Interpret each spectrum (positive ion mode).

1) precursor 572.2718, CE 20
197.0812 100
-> Ion C27H42NO12+, likely [M+NH4]+ of C27H38O12; structure open.
Peak assignments: 197.0812 = C10H13O4+

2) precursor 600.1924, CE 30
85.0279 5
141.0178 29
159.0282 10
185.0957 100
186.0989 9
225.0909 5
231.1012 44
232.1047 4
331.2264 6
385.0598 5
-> Ion C26H34NO15+, likely [M+NH4]+ of C26H30O15; structure open.
Peak assignments: 85.0279 = C4H5O2+; 141.0178 = C6H5O4+; 159.0282 = C6H7O5+; 185.0957 = C13H13O+; 225.0909 = C15H13O2+; 231.1012 = C14H15O3+; 331.2264 = C21H31O3+

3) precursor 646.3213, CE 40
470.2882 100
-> Ion C32H49NNaO11+, likely [M+Na]+ of C32H49NO11; structure open. Class: Steroids and steroid derivatives.
Peak assignments: 470.2882 = C26H41NNaO5+ loss of C6H8O6

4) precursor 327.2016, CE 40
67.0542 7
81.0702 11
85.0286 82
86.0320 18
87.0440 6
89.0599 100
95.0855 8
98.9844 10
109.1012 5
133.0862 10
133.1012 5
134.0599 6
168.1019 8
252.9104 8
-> The ion is C14H31O8+. Possibly formed in the source.
Peak assignments: 67.0542 = C5H7+; 81.0702 = C6H9+; 85.0286 = C4H5O2+; 87.0440 = C4H7O2+; 89.0599 = C4H9O2+; 95.0855 = C7H11+; 109.1012 = C8H13+; 133.0862 = C6H13O3+ loss of C8H18O5; 133.1012 = C10H13+ loss of C4H18O8

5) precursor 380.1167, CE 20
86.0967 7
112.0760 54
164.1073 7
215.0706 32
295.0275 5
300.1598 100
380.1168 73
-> Ion formula probably C18H22NO6S+.
Chance of each structure for C18H21NO6S [M+H]+: O=C(C=CC=CC=Cc1ccc(OS(=O)(=O)O)c(O)c1)N1CCCCC1 (in silico) (0.05); O=C(C=CC=CC=Cc1ccc(O)c(OS(=O)(=O)O)c1)N1CCCCC1 (in silico) (0.05); other (0.90)
Peak assignments: 86.0967 = C5H12N+; 112.0760 = C6H10NO+; 164.1073 = C10H14NO+; 215.0706 = C13H11O3+ loss of C5H11NO3S; 295.0275 = C13H11O6S+ loss of C5H11N; 300.1598 = C18H22NO3+ loss of SO3; 380.1168 = C18H22NO6S+ precursor

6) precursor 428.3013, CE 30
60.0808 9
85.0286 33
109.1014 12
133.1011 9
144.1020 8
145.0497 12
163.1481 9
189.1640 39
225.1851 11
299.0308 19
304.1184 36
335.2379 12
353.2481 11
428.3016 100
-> acylcarnitine; CAR 16:2;O2; C23H41NO6; [M+H]+.
Peak assignments: 60.0808 = C3H10N+; 85.0286 = C4H5O2+; 109.1014 = C8H13+; 133.1011 = C10H13+; 144.1020 = C7H14NO2+; 145.0497 = C6H9O4+; 163.1481 = C12H19+; 189.1640 = C14H21+; 225.1851 = C14H25O2+; 428.3016 = C23H42NO6+ precursor

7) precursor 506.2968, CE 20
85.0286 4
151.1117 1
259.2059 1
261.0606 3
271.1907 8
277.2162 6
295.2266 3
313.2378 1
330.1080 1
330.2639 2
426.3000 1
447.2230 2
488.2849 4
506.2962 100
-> Ion formula probably C24H44NO10+.
Peak assignments: 85.0286 = C4H5O2+; 151.1117 = C10H15O+; 259.2059 = C18H27O+; 261.0606 = C10H13O8+; 271.1907 = C15H27O4+; 277.2162 = C18H29O2+; 295.2266 = C18H31O3+; 313.2378 = C18H33O4+ loss of C6H11NO6; 330.2639 = C18H36NO4+ loss of C6H8O6; 447.2230 = C21H35O10+ loss of C3H9N; 488.2849 = C24H42NO9+ loss of H2O; 506.2962 = C24H44NO10+ precursor

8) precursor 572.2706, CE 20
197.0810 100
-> Ion C27H42NO12+, likely [M+NH4]+ of C27H38O12; structure open.
Peak assignments: 197.0810 = C10H13O4+

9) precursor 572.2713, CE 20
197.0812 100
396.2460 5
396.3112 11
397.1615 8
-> Ion C27H42NO12+, likely [M+NH4]+ of C27H38O12; structure open.
Peak assignments: 197.0812 = C10H13O4+

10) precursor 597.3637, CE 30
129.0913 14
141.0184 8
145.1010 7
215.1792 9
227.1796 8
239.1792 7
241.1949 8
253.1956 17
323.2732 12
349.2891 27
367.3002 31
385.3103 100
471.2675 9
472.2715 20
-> The ion is C32H53O10+.
Peak assignments: 129.0913 = C7H13O2+; 141.0184 = C6H5O4+; 145.1010 = C11H13+; 215.1792 = C16H23+; 227.1796 = C17H23+; 239.1792 = C18H23+; 241.1949 = C18H25+; 253.1956 = C19H25+; 323.2732 = C24H35+; 367.3002 = C26H39O+; 385.3103 = C26H41O2+

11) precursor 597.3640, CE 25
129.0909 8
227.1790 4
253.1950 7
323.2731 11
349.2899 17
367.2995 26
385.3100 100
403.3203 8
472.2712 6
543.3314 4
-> The ion is C32H53O10+.
Peak assignments: 129.0909 = C7H13O2+; 227.1790 = C17H23+; 253.1950 = C19H25+; 323.2731 = C24H35+; 367.2995 = C26H39O+; 385.3100 = C26H41O2+; 403.3203 = C26H43O3+ loss of C6H10O7; 543.3314 = C32H47O7+ loss of 3 H2O

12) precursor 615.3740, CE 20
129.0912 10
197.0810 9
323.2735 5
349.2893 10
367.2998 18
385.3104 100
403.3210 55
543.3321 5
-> Ion C32H55O11+, likely [M+H]+ of C32H54O11; structure open.
Peak assignments: 129.0912 = C7H13O2+; 197.0810 = C10H13O4+; 323.2735 = C24H35+; 385.3104 = C26H41O2+; 403.3210 = C26H43O3+; 543.3321 = C32H47O7+ loss of H8O4

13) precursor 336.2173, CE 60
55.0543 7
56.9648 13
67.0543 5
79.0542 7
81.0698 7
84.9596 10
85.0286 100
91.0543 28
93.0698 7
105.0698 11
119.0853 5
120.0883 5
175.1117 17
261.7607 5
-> The ion is C19H30NO4+.
Peak assignments: 55.0543 = C4H7+; 67.0543 = C5H7+; 79.0542 = C6H7+; 81.0698 = C6H9+; 85.0286 = C4H5O2+; 91.0543 = C7H7+; 93.0698 = C7H9+; 105.0698 = C8H9+; 119.0853 = C9H11+; 175.1117 = C12H15O+ loss of C7H15NO3

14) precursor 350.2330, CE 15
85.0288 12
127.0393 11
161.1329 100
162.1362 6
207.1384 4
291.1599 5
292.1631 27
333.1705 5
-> The ion is C20H32NO4+.
Peak assignments: 85.0288 = C4H5O2+; 127.0393 = C6H7O3+; 161.1329 = C12H17+ loss of C8H15NO4; 207.1384 = C13H19O2+ loss of C7H13NO2; 291.1599 = C17H23O4+ loss of C3H9N

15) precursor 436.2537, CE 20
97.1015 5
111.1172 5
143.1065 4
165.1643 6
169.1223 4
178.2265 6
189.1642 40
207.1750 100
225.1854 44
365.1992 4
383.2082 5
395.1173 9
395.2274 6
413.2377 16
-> Ion C20H38NO9+, likely [M+NH4]+ of C20H34O9; structure open.
Peak assignments: 97.1015 = C7H13+; 111.1172 = C8H15+; 143.1065 = C8H15O2+; 165.1643 = C12H21+; 169.1223 = C10H17O2+; 189.1642 = C14H21+; 207.1750 = C14H23O+; 225.1854 = C14H25O2+; 383.2082 = C20H31O7+ loss of 2 H2O + NH3; 395.2274 = C18H35O9+ loss of C2H3N

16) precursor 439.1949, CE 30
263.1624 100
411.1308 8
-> Ion C20H32NaO9+, likely [M+Na]+ of C20H32O9; structure open.
Peak assignments: 263.1624 = C14H24NaO3+ loss of C6H8O6

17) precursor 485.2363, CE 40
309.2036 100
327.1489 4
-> Ion C22H38NaO10+, likely [M+Na]+ of C22H38O10; structure open.
Peak assignments: 309.2036 = C16H30NaO4+ loss of C6H8O6

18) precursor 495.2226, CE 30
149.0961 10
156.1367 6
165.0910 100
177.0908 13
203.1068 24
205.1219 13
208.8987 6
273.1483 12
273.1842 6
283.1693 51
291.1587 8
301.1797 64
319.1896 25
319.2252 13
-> The ion is C25H35O10+.
Peak assignments: 149.0961 = C10H13O+; 165.0910 = C10H13O2+; 177.0908 = C11H13O2+; 203.1068 = C13H15O2+; 205.1219 = C13H17O2+; 273.1483 = C17H21O3+; 283.1693 = C19H23O2+; 291.1587 = C17H23O4+; 301.1797 = C19H25O3+ loss of C6H10O7

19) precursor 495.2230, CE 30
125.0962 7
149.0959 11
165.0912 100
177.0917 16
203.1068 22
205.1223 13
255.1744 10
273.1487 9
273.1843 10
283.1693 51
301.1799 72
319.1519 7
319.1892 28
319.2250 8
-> The ion is C25H35O10+.
Peak assignments: 125.0962 = C8H13O+; 149.0959 = C10H13O+; 165.0912 = C10H13O2+; 177.0917 = C11H13O2+; 203.1068 = C13H15O2+; 205.1223 = C13H17O2+; 255.1744 = C18H23O+; 273.1487 = C17H21O3+; 283.1693 = C19H23O2+; 301.1799 = C19H25O3+ loss of C6H10O7

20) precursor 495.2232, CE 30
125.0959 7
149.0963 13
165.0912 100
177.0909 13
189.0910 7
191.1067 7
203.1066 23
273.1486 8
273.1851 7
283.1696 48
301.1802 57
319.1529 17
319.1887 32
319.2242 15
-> The ion is C25H35O10+.
Peak assignments: 125.0959 = C8H13O+; 149.0963 = C10H13O+; 165.0912 = C10H13O2+; 177.0909 = C11H13O2+; 189.0910 = C12H13O2+; 191.1067 = C12H15O2+; 203.1066 = C13H15O2+; 273.1486 = C17H21O3+; 273.1851 = C18H25O2+; 283.1696 = C19H23O2+; 301.1802 = C19H25O3+ loss of C6H10O7

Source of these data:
Species named by the depositors: Homo sapiens
Data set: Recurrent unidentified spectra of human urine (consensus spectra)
